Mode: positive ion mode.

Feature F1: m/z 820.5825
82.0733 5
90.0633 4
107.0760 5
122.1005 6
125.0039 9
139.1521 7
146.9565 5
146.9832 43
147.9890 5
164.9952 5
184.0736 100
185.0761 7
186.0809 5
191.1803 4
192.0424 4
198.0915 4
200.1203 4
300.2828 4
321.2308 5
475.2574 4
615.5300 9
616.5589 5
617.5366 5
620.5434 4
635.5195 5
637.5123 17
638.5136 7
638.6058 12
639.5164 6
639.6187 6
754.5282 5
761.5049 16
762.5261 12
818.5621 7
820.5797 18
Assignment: Ion formula probably C47H83NO8P+. Observed at 6.2 min.
Assigned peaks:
  m/z 820.5797 C47H83NO8P+ (precursor)
  m/z 615.5300 C40H71O4+
  m/z 475.2574 C27H40O5P+
  m/z 198.0915 C13H12NO+
  m/z 192.0424 C6H11NO4P+
  m/z 184.0736 C5H15NO4P+
  m/z 164.9952 C4H6O5P+
  m/z 146.9832 C4H4O4P+

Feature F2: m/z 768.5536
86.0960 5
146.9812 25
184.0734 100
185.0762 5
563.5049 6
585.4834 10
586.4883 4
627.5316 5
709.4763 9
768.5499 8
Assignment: Ion formula probably C43H79NO8P+. Observed at 5.3 min.
Assigned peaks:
  m/z 768.5499 C43H79NO8P+ (precursor)
  m/z 709.4763 C40H70O8P+
  m/z 627.5316 C41H71O4+
  m/z 585.4834 C38H65O4+
  m/z 184.0734 C5H15NO4P+
  m/z 86.0960 C5H12N+

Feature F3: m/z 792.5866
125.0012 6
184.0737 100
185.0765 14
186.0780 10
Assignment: Level 3: PC O-38:6 | C46H82NO7P | [M+H]+. Observed at 6.7 min.
Assigned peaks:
  m/z 184.0737 C5H15NO4P+

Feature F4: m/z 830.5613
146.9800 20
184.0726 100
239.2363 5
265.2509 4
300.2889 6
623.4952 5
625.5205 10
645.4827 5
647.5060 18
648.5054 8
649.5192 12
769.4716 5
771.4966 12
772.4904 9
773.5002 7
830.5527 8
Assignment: Ion formula C46H82NNaO8P+; adduct and structure open. Class: Glycerophospholipids. Estimated probability 0.94. Observed at 5.4 min.
Assigned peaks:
  m/z 772.4904 C42H72NNaO8P+
  m/z 771.4966 C43H73NaO8P+
  m/z 648.5054 C37H72NNaO4P+
  m/z 647.5060 C43H67O4+
  m/z 300.2889 C18H38NO2+
  m/z 239.2363 C16H31O+

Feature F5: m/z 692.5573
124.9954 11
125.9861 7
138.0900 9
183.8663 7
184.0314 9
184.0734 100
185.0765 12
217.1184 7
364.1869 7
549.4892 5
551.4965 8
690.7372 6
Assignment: Level 3: PC O-30:0 | C38H78NO7P | [M+H]+. Observed at 5.8 min.
Assigned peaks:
  m/z 549.4892 C35H65O4+
  m/z 364.1869 C16H31NO6P+
  m/z 184.0734 C5H15NO4P+

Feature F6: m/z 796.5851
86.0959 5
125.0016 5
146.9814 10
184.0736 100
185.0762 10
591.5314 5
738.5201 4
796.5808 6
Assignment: C45H83NO8P+; most likely C45H82NO8P as [M+H]+. No structure assigned. Class: Glycerophospholipids. Estimated probability 0.90. Observed at 7.0 min.
Assigned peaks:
  m/z 796.5808 C45H83NO8P+ (precursor)
  m/z 591.5314 C38H71O4+
  m/z 184.0736 C5H15NO4P+
  m/z 86.0959 C5H12N+

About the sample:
Organism or sample type: Mus musculus
Mass spectrometer: impact
Genotype: ApoE knockout
Material: feces
Study: ApoE-Knockout Mice Hypoxia Antibiotics
Repository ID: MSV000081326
